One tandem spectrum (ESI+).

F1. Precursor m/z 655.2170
100.022 | 676 <C4H6NS+>
109.063 | 189 <C5H7N3+•>
135.046 | 141
146.029 | 999 <C5H4F2N2O+•>
153.053 | 108
248.096 | 193
282.004 | 116
284.022 | 141
430.148 | 254
448.162 | 404
449.164 | 117
453.085 | 126 <C19H16F3N4O4S+>
498.176 | 277
498.321 | 100
519.102 | 153
525.149 | 142
543.117 | 302 <C22H22F3N4O7S+>
544.130 | 104
601.181 | 141
619.192 | 252 <C28H31F2N5O7S+•>
620.191 | 158
623.148 | 126
637.204 | 773 <C28H32F3N6O6S+ (loss of H2O)>
638.208 | 247
638.235 | 145
639.227 | 277
640.252 | 122
655.215 | 414 <precursor>
-> Formula C28H33F3N6O7S ([M+H]+), rings plus double bonds: 14. No structure assigned. Elutes at 2.6 min.

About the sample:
Source: Lecanicillium psalliotae
Instrument: Xevo TQ MS
Study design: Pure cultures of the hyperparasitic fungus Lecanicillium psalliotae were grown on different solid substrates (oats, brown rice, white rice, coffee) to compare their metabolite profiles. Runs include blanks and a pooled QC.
This injection: strain: H35; medium: brown rice
Data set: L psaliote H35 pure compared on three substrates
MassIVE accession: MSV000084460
